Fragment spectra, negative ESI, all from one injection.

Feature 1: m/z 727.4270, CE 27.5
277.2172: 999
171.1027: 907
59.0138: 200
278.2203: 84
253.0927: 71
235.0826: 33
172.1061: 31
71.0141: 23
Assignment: Level 4: C38H63O13-.
Peaks:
59.0138 C2H3O2-
171.1027 C9H15O3-
253.0927 C9H17O8-
277.2172 C18H29O2-

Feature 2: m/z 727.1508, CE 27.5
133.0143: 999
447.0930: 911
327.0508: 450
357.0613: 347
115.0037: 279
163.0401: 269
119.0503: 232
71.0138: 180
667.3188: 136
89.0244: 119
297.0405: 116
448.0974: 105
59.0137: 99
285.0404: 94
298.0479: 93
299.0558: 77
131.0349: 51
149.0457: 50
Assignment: Likely formula C34H32O18 ([M-H]-, ion C34H31O18-).
Peaks:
59.0137 C2H3O2-
71.0138 C3H3O2-
89.0244 C3H5O3-
115.0037 C4H3O4-
119.0503 C8H7O-
131.0349 C5H7O4-
133.0143 C4H5O5-
149.0457 C5H9O5-
163.0401 C9H7O3-
285.0404 C15H9O6-
297.0405 C16H9O6-
299.0558 C16H11O6-
327.0508 C17H11O7-
357.0613 C18H13O8-
447.0930 C21H19O11-

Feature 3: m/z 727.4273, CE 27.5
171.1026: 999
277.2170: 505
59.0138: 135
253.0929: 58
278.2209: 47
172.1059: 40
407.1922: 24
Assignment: Formula only (level 4): ion C38H63O13-; adduct uncertain.
Peaks:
59.0138 C2H3O2-
171.1026 C9H15O3-
253.0929 C9H17O8-
277.2170 C18H29O2-

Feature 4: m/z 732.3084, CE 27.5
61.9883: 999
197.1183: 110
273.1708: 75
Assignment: Precursor ion composition C33H50NO17-; no structure assigned.
Peaks:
197.1183 C11H17O3-
273.1708 C14H25O5-

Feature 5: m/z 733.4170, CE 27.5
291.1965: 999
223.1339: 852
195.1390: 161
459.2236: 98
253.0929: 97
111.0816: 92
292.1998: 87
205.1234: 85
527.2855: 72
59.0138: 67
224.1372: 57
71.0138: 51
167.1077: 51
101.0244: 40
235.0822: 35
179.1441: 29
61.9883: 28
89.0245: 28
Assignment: Ion C40H61O12-; neutral C40H62O12, RDBE 10; structure open.
Peaks:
59.0138 C2H3O2-
71.0138 C3H3O2-
101.0244 C4H5O3-
111.0816 C7H11O-
167.1077 C10H15O2-
195.1390 C12H19O2-
205.1234 C13H17O2-
223.1339 C13H19O3-
253.0929 C9H17O8-
291.1965 C18H27O3-
459.2236 C22H35O10-
527.2855 C27H43O10-

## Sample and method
Species named by the depositors: Tamarindus indica
Instrument: Q Exactive
Study: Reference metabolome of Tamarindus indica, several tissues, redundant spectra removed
